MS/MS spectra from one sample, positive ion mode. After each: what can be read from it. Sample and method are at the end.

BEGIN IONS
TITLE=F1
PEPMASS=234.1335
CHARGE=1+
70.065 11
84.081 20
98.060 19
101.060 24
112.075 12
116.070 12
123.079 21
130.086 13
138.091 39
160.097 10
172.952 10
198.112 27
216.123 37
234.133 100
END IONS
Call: Ion formula C10H20NO5+; adduct and structure open. Estimated probability 1.00. Observed at 0.3 min.
Assigned peaks: 234.133: C10H20NO5+ (precursor) | 216.123: C10H18NO4+ (loss of H2O) | 198.112: C10H16NO3+ (loss of 2 H2O) | 160.097: C7H14NO3+ (loss of C3H6O2) | 138.091: C8H12NO+ (loss of C2H8O4) | 130.086: C6H12NO2+ | 116.070: C5H10NO2+ | 112.075: C6H10NO+ | 101.060: C5H9O2+ | 98.060: C5H8NO+ | 84.081: C5H10N+ | 70.065: C4H8N+

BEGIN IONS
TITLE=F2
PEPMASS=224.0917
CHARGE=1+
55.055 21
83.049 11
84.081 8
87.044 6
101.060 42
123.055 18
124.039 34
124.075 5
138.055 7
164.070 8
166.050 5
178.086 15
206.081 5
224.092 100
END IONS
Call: Ion formula C11H14NO4+; adduct and structure open. Estimated probability 0.97. Observed at 0.3 min.
Assigned peaks: 224.092: C11H14NO4+ (precursor) | 206.081: C11H12NO3+ (loss of H2O) | 178.086: C10H12NO2+ (loss of CH2O2) | 166.050: C8H8NO3+ (loss of C3H6O) | 164.070: C9H10NO2+ (loss of C2H4O2) | 138.055: C7H8NO2+ (loss of C4H6O2) | 124.075: C7H10NO+ | 124.039: C6H6NO2+ | 101.060: C5H9O2+ | 87.044: C4H7O2+ | 84.081: C5H10N+ | 83.049: C5H7O+ | 55.055: C4H7+

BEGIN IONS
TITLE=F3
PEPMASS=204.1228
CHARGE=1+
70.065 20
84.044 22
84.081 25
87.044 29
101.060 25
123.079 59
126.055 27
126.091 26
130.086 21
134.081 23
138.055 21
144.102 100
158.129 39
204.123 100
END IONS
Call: Ion formula C9H18NO4+; adduct and structure open. Estimated probability 1.00. Observed at 0.3 min.
Assigned peaks: 204.123: C9H18NO4+ (precursor) | 144.102: C7H14NO2+ (loss of C2H4O2) | 138.055: C7H8NO2+ (loss of C2H10O2) | 134.081: C5H12NO3+ (loss of C4H6O) | 130.086: C6H12NO2+ (loss of C3H6O2) | 126.091: C7H12NO+ (loss of C2H6O3) | 126.055: C6H8NO2+ (loss of C3H10O2) | 101.060: C5H9O2+ | 87.044: C4H7O2+ | 84.081: C5H10N+ | 84.044: C4H6NO+ | 70.065: C4H8N+

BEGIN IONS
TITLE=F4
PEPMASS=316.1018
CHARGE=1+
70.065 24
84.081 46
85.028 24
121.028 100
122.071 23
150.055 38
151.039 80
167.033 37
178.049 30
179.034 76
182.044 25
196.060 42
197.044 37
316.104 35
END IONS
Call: Best ion formula, uncertain: C13H18NO8+. Estimated probability 0.76. Observed at 0.4 min.
Assigned peaks: 316.104: C13H18NO8+ (precursor) | 197.044: C9H9O5+ | 196.060: C9H10NO4+ | 182.044: C8H8NO4+ | 179.034: C9H7O4+ | 178.049: C9H8NO3+ | 167.033: C8H7O4+ | 151.039: C8H7O3+ | 150.055: C8H8NO2+ | 121.028: C7H5O2+ | 85.028: C4H5O2+ | 84.081: C5H10N+ | 70.065: C4H8N+
Ranked candidates for C13H19NO9 [M+H-H2O]+: 0.12 5-N-Acetyl-9-O-acetyl-2-deoxy-2,3-didehydro-neuraminic acid, CC(=O)NC1C(O)C=C(C(=O)O)OC1C(O)C(O)COC(C)=O | 0.88 other

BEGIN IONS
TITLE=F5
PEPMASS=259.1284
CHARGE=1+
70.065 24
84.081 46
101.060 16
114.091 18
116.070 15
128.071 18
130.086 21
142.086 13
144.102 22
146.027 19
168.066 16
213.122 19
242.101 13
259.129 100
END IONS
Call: Best ion formula, uncertain: C11H19N2O5+. Estimated probability 0.80. Observed at 0.4 min.
Assigned peaks: 259.129: C11H19N2O5+ (precursor) | 213.122: C10H17N2O3+ (loss of CH2O2) | 168.066: C8H10NO3+ (loss of C3H9NO2) | 144.102: C7H14NO2+ | 142.086: C7H12NO2+ | 130.086: C6H12NO2+ | 128.071: C6H10NO2+ | 116.070: C5H10NO2+ | 114.091: C6H12NO+ | 101.060: C5H9O2+ | 84.081: C5H10N+ | 70.065: C4H8N+

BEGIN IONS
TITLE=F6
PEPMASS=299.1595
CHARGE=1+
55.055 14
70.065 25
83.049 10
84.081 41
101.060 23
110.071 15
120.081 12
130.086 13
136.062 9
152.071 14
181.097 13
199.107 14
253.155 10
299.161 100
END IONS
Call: Ion formula C14H23N2O5+; adduct and structure open. Estimated probability 0.97. Observed at 0.4 min.
Assigned peaks: 299.161: C14H23N2O5+ (precursor) | 253.155: C13H21N2O3+ (loss of CH2O2) | 181.097: C9H13N2O2+ | 152.071: C8H10NO2+ | 130.086: C6H12NO2+ | 120.081: C8H10N+ | 101.060: C5H9O2+ | 84.081: C5H10N+ | 83.049: C5H7O+ | 70.065: C4H8N+ | 55.055: C4H7+

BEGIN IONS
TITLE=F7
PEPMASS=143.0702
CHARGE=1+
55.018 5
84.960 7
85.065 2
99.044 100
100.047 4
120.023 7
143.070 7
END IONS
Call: Ion formula C7H11O3+; adduct and structure open. May be an in-source fragment. Estimated probability 0.99. Observed at 0.5 min.
Assigned peaks: 143.070: C7H11O3+ (precursor) | 99.044: C5H7O2+ (loss of C2H4O) | 55.018: C3H3O+ (loss of C4H8O2)

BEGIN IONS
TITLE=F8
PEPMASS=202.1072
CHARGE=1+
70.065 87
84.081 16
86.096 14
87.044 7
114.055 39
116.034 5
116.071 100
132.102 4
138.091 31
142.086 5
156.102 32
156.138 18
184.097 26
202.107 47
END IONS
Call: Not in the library, but it fragments like 3-hydroxypentanoyl proline (CCC(O)CC(=O)N1CCCC1C(=O)O) offset by -14.0157 = -CH2. That gives C9H15NO4 ([M+H]+). Probably one CH2 fewer (demethylated form or lower homolog); the site is not known. Treat the relationship as a lead only. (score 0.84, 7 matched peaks). Observed at 0.6 min.
Assigned peaks: 202.107: C9H16NO4+ (precursor) | 184.097: C9H14NO3+ (loss of H2O) | 156.102: C8H14NO2+ (loss of CH2O2) | 142.086: C7H12NO2+ (loss of C2H4O2) | 138.091: C8H12NO+ (loss of CH2O2 + H2O) | 116.071: C5H10NO2+ (loss of C4H6O2) | 114.055: C5H8NO2+ (loss of C4H8O2) | 87.044: C4H7O2+ | 70.065: C4H8N+

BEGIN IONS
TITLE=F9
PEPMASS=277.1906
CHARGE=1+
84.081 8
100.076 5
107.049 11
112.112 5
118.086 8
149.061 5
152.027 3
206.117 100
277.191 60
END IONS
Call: Ion C16H25N2O2+, likely [M+H]+ of C16H24N2O2; structure open. Estimated probability 0.90. Observed at 0.9 min.
Assigned peaks: 277.191: C16H25N2O2+ (precursor) | 206.117: C12H16NO2+ (loss of C4H9N) | 149.061: C9H9O2+ | 118.086: C5H12NO2+ | 112.112: C7H14N+ | 107.049: C7H7O+ | 100.076: C5H10NO+ | 84.081: C5H10N+
Ranked candidates for C16H24N2O2 [M+H]+: 0.21 O=C(CCc1ccc(O)cc1)NCCCN1CCCC1 (in silico) | 0.79 other

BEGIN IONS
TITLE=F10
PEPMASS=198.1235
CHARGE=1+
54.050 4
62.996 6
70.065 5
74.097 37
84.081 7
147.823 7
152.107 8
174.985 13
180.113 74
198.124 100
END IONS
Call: Ion formula C9H16N3O2+; adduct and structure open. Estimated probability 0.99. Observed at 1.0 min.
Assigned peaks: 198.124: C9H16N3O2+ (precursor) | 180.113: C9H14N3O+ (loss of H2O) | 84.081: C5H10N+ | 74.097: C4H12N+ | 70.065: C4H8N+
Ranked candidates for C9H15N3O2 [M+H]+: 0.13 O=C(O)CCCNCCc1cnc[nH]1 (in silico) | 0.03 CC(CC(=O)O)NCCc1c[nH]cn1 | 0.84 other

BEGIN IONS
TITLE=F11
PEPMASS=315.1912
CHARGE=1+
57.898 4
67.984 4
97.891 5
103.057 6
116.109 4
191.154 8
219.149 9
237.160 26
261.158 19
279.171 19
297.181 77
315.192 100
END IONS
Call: Ion formula C15H27N2O5+; adduct and structure open. Estimated probability 0.99. Observed at 1.8 min.
Assigned peaks: 315.192: C15H27N2O5+ (precursor) | 297.181: C15H25N2O4+ (loss of H2O) | 279.171: C15H23N2O3+ (loss of 2 H2O) | 237.160: C13H21N2O2+ (loss of C2H6O3) | 219.149: C13H19N2O+ (loss of C2H8O4) | 191.154: C12H19N2+

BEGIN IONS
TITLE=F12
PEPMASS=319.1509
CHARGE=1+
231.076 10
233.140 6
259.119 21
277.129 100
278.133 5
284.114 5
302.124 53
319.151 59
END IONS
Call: Best ion formula, uncertain: C14H19N6O3+. Estimated probability 0.77. Observed at 1.9 min.
Assigned peaks: 319.151: C14H19N6O3+ (precursor) | 302.124: C14H16N5O3+ (loss of NH3) | 284.114: C14H14N5O2+ (loss of H2O + NH3) | 277.129: C13H17N4O3+ (loss of CH2N2) | 259.119: C13H15N4O2+ (loss of CH4N2O) | 233.140: C12H17N4O+ (loss of C2H2N2O2) | 231.076: C12H11N2O3+ (loss of C2H8N4)

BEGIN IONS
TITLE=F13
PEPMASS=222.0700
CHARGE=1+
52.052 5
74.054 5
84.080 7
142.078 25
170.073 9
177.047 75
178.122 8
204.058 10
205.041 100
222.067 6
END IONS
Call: Ion formula C12H13ClNO+; adduct and structure open. Estimated probability 0.92. Observed at 1.9 min.
Assigned peaks: 222.067: C12H13ClNO+ (precursor) | 205.041: C12H10ClO+ (loss of NH3) | 204.058: C12H11ClN+ (loss of H2O) | 177.047: C11H10Cl+ (loss of CH3NO) | 142.078: C11H10+• | 84.080: C5H10N+

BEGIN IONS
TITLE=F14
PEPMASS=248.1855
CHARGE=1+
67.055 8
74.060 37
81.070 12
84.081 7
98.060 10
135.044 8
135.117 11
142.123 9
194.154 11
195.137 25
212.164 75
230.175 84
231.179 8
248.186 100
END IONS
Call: Ion C12H26NO4+, likely [M+H]+ of C12H25NO4; structure open. Estimated probability 0.83. Observed at 2.2 min.
Assigned peaks: 248.186: C12H26NO4+ (precursor) | 230.175: C12H24NO3+ (loss of H2O) | 212.164: C12H22NO2+ (loss of 2 H2O) | 195.137: C12H19O2+ (loss of 2 H2O + NH3) | 194.154: C12H20NO+ (loss of 3 H2O) | 142.123: C8H16NO+ | 135.117: C10H15+ | 98.060: C5H8NO+ | 84.081: C5H10N+ | 81.070: C6H9+ | 74.060: C3H8NO+ | 67.055: C5H7+

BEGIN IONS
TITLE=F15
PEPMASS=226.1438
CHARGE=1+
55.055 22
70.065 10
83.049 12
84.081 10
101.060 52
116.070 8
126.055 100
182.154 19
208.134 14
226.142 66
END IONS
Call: Ion formula C12H20NO3+; adduct and structure open. Estimated probability 0.97. Observed at 2.2 min.
Assigned peaks: 226.142: C12H20NO3+ (precursor) | 182.154: C11H20NO+ (loss of CO2) | 126.055: C6H8NO2+ | 116.070: C5H10NO2+ | 101.060: C5H9O2+ | 84.081: C5H10N+ | 83.049: C5H7O+ | 70.065: C4H8N+ | 55.055: C4H7+

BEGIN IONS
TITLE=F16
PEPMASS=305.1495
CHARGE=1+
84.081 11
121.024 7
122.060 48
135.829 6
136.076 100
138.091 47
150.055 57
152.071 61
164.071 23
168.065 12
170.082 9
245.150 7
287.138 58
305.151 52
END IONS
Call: Ion C16H21N2O4+, likely [M+H]+ of C16H20N2O4; structure open. Estimated probability 0.75. Observed at 2.2 min.
Assigned peaks: 305.151: C16H21N2O4+ (precursor) | 287.138: C16H19N2O3+ (loss of H2O) | 170.082: C8H12NO3+ | 168.065: C8H10NO3+ | 164.071: C9H10NO2+ | 152.071: C8H10NO2+ | 150.055: C8H8NO2+ | 138.091: C8H12NO+ | 136.076: C8H10NO+ | 122.060: C7H8NO+ | 121.024: C2H5N2O4+ | 84.081: C5H10N+

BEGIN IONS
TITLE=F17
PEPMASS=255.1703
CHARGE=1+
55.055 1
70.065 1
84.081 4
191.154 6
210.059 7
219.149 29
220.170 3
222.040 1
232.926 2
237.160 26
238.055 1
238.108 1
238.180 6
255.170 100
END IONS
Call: Ion formula C13H23N2O3+; adduct and structure open. Estimated probability 0.97. Observed at 2.2 min.
Assigned peaks: 255.170: C13H23N2O3+ (precursor) | 237.160: C13H21N2O2+ (loss of H2O) | 219.149: C13H19N2O+ (loss of 2 H2O) | 191.154: C12H19N2+ (loss of CH2O2 + H2O) | 84.081: C5H10N+ | 70.065: C4H8N+ | 55.055: C4H7+

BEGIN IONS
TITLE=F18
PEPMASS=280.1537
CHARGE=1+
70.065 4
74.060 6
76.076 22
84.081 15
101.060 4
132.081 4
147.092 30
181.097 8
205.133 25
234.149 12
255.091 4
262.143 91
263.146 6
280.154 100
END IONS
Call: Ion formula C15H22NO4+; adduct and structure open. Estimated probability 0.99. Observed at 2.3 min.
Assigned peaks: 280.154: C15H22NO4+ (precursor) | 262.143: C15H20NO3+ (loss of H2O) | 234.149: C14H20NO2+ (loss of CH2O2) | 132.081: C9H10N+ | 101.060: C5H9O2+ | 84.081: C5H10N+ | 76.076: C3H10NO+ | 74.060: C3H8NO+ | 70.065: C4H8N+

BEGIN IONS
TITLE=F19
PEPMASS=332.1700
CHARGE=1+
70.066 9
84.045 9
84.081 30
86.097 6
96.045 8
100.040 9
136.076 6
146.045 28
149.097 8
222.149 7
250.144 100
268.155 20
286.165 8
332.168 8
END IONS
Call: Ion formula C15H26NO7+; adduct and structure open. May be an in-source fragment. Estimated probability 1.00. Observed at 2.4 min.
Assigned peaks: 332.168: C15H26NO7+ (precursor) | 286.165: C14H24NO5+ (loss of CH2O2) | 268.155: C14H22NO4+ (loss of CH2O2 + H2O) | 250.144: C14H20NO3+ (loss of CH6O4) | 222.149: C13H20NO2+ | 149.097: C10H13O+ | 146.045: C5H8NO4+ | 136.076: C8H10NO+ | 100.040: C4H6NO2+ | 96.045: C5H6NO+ | 86.097: C5H12N+ | 84.081: C5H10N+ | 84.045: C4H6NO+ | 70.066: C4H8N+

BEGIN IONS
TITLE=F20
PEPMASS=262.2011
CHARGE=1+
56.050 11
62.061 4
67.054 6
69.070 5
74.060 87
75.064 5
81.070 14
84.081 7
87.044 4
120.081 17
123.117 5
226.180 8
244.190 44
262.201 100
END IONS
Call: Ion C13H28NO4+, likely [M+H]+ of C13H27NO4; structure open. Estimated probability 0.84. Observed at 2.5 min.
Assigned peaks: 262.201: C13H28NO4+ (precursor) | 244.190: C13H26NO3+ (loss of H2O) | 226.180: C13H24NO2+ (loss of 2 H2O) | 123.117: C9H15+ | 120.081: C8H10N+ | 87.044: C4H7O2+ | 84.081: C5H10N+ | 81.070: C6H9+ | 74.060: C3H8NO+ | 69.070: C5H9+ | 67.054: C5H7+ | 62.061: C2H8NO+ | 56.050: C3H6N+

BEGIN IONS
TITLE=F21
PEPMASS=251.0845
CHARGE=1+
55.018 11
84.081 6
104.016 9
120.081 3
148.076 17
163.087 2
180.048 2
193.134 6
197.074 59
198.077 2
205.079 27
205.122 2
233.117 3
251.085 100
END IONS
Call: Ion C12H15N2O2S+, likely [M+H]+ of C12H14N2O2S; structure open. Estimated probability 0.71. Observed at 2.5 min.
Assigned peaks: 251.085: C12H15N2O2S+ (precursor) | 205.079: C11H13N2S+ (loss of CH2O2) | 197.074: C9H13N2OS+ (loss of C3H2O) | 148.076: C9H10NO+ | 120.081: C8H10N+ | 104.016: C3H6NOS+ | 84.081: C5H10N+ | 55.018: C3H3O+

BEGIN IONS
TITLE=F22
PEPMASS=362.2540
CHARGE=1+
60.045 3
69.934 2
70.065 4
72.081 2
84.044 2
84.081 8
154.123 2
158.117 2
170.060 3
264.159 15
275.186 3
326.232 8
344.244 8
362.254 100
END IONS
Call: Best formula C18H35NO6 as [M+H]+; not identified further. Observed at 2.5 min.
Assigned peaks: 362.254: C18H36NO6+ (precursor) | 344.244: C18H34NO5+ (loss of H2O) | 326.232: C18H32NO4+ (loss of 2 H2O) | 275.186: C14H27O5+ (loss of C4H9NO) | 264.159: C15H22NO3+ (loss of C3H14O3) | 158.117: C8H16NO2+ | 154.123: C9H16NO+ | 84.081: C5H10N+ | 84.044: C4H6NO+ | 72.081: C4H10N+ | 70.065: C4H8N+ | 60.045: C2H6NO+

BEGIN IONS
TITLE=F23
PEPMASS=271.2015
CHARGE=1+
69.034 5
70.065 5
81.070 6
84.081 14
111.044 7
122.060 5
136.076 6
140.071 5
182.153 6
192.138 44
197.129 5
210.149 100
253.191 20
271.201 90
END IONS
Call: Best ion formula, uncertain: C14H27N2O3+. Estimated probability 0.50. Observed at 2.6 min.
Assigned peaks: 271.201: C14H27N2O3+ (precursor) | 253.191: C14H25N2O2+ (loss of H2O) | 210.149: C12H20NO2+ (loss of C2H7NO) | 197.129: C10H17N2O2+ (loss of C4H10O) | 192.138: C12H18NO+ (loss of C2H9NO2) | 182.153: C11H20NO+ (loss of C3H7NO2) | 140.071: C7H10NO2+ | 136.076: C8H10NO+ | 122.060: C7H8NO+ | 111.044: C6H7O2+ | 84.081: C5H10N+ | 81.070: C6H9+ | 70.065: C4H8N+ | 69.034: C4H5O+

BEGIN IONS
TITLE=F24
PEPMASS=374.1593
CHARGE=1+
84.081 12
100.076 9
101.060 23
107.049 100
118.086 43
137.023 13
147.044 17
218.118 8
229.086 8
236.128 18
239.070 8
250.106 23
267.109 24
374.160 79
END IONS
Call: Best ion formula, uncertain: C20H24NO6+. Estimated probability 0.68. Observed at 2.7 min.
Assigned peaks: 374.160: C20H24NO6+ (precursor) | 267.109: C13H17NO5+• | 250.106: C13H16NO4+ | 239.070: C15H11O3+ | 236.128: C13H18NO3+ | 229.086: C14H13O3+ | 218.118: C13H16NO2+ | 147.044: C9H7O2+ | 137.023: C7H5O3+ | 118.086: C5H12NO2+ | 107.049: C7H7O+ | 101.060: C5H9O2+ | 100.076: C5H10NO+ | 84.081: C5H10N+
Ranked candidates for C20H23NO6 [M+H]+: 0.12 O=C(O)CCCCNC(Cc1ccc(O)cc1)C(=O)c1ccc(O)cc1O (in silico) | 0.88 other

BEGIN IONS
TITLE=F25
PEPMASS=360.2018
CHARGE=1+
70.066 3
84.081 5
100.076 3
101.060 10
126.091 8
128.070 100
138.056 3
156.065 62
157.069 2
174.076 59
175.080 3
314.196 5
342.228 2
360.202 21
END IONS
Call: Ion C17H30NO7+, likely [M+H]+ of C17H29NO7; structure open. Class: Carboxylic acids and derivatives. Estimated probability 0.90. Observed at 2.7 min.
Assigned peaks: 360.202: C17H30NO7+ (precursor) | 314.196: C16H28NO5+ (loss of CH2O2) | 174.076: C7H12NO4+ | 156.065: C7H10NO3+ | 128.070: C6H10NO2+ | 126.091: C7H12NO+ | 101.060: C5H9O2+ | 84.081: C5H10N+

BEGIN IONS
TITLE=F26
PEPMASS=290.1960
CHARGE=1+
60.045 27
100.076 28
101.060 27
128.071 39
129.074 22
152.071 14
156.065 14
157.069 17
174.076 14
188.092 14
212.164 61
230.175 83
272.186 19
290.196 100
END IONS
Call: Ion C14H28NO5+, likely [M+H]+ of C14H27NO5; structure open. Estimated probability 0.91. Observed at 2.7 min.
Assigned peaks: 290.196: C14H28NO5+ (precursor) | 272.186: C14H26NO4+ (loss of H2O) | 230.175: C12H24NO3+ (loss of C2H4O2) | 212.164: C12H22NO2+ (loss of C2H6O3) | 188.092: C8H14NO4+ | 174.076: C7H12NO4+ | 156.065: C7H10NO3+ | 152.071: C8H10NO2+ | 128.071: C6H10NO2+ | 101.060: C5H9O2+ | 100.076: C5H10NO+ | 60.045: C2H6NO+

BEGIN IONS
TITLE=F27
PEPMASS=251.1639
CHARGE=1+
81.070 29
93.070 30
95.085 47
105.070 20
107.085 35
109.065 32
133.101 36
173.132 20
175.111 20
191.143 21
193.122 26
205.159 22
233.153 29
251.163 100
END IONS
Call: Level 3: C15H22O3 | [M+H]+ | 3a-hydroxy-3,5a,9-trimethyl-2H,3H,3aH,4H,5H,5aH,6H,7H,8H,9bH-naphtho[1,2-b]furan-2-one or isomer | O=C1OC2C3=C(C)CCCC3(C)CCC2(O)C1C. Observed at 2.8 min.
Assigned peaks: 251.163: C15H23O3+ (precursor) | 233.153: C15H21O2+ (loss of H2O) | 205.159: C14H21O+ (loss of CH2O2) | 133.101: C10H13+ | 109.065: C7H9O+ | 107.085: C8H11+ | 105.070: C8H9+ | 95.085: C7H11+ | 93.070: C7H9+ | 81.070: C6H9+

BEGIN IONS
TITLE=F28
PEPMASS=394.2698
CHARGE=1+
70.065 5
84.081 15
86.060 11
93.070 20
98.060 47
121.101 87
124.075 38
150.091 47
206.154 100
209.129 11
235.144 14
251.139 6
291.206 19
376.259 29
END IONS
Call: Best ion formula, uncertain: C21H36N3O4+. Estimated probability 0.80. Observed at 2.8 min.
Assigned peaks: 376.259: C21H34N3O3+ (loss of H2O) | 291.206: C17H27N2O2+ | 251.139: C13H19N2O3+ | 235.144: C13H19N2O2+ | 209.129: C11H17N2O2+ | 206.154: C13H20NO+ | 150.091: C9H12NO+ | 124.075: C7H10NO+ | 121.101: C9H13+ | 98.060: C5H8NO+ | 93.070: C7H9+ | 86.060: C4H8NO+ | 84.081: C5H10N+ | 70.065: C4H8N+

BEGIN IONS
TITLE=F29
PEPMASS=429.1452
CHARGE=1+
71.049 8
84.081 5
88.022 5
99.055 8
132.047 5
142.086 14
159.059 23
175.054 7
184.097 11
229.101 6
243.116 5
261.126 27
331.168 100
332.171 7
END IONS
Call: Ion C15H30N2O8PS+, likely [M+H]+ of C15H29N2O8PS; structure open. Class: Carboxylic acids and derivatives. Estimated probability 0.96. Observed at 2.8 min.
Assigned peaks: 331.168: C15H27N2O4S+ (loss of H3PO4) | 261.126: C11H21N2O3S+ | 243.116: C11H19N2O2S+ | 229.101: C10H17N2O2S+ | 184.097: C9H14NO3+ | 159.059: C6H11N2OS+ | 142.086: C7H12NO2+ | 132.047: C5H10NOS+ | 99.055: C4H7N2O+ | 88.022: C3H6NS+ | 84.081: C5H10N+ | 71.049: C4H7O+
Ranked candidates for C15H29N2O8PS [M+H]+: 0.48 butanoyl-4'-phosphopantetheine, CCCC(=O)SCCNC(=O)CCNC(=O)C(O)C(C)(C)COP(=O)(O)O | 0.52 other

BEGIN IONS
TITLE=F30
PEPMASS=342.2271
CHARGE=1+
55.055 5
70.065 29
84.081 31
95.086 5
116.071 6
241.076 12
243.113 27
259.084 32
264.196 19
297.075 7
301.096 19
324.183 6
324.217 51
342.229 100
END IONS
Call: Ion formula C18H32NO5+; adduct and structure open. Estimated probability 0.98. Observed at 2.9 min.
Assigned peaks: 342.229: C18H32NO5+ (precursor) | 324.217: C18H30NO4+ (loss of H2O) | 264.196: C16H26NO2+ (loss of C2H6O3) | 116.071: C5H10NO2+ | 95.086: C7H11+ | 84.081: C5H10N+ | 70.065: C4H8N+ | 55.055: C4H7+

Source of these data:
Organism or sample type: Mus musculus
Acquired on: Q Exactive
Sample metadata: time: surgery; treatment: BBS (control); method: C18 reverse phase, positive mode, Q Exactive; sleep: ad libitum; material: stool; strain: C57BL/6N; latitude and longitude as deposited: 42.06 N, 87.67 W; extract: methanol-water (1:1)
Project: ONR Primary - Stool
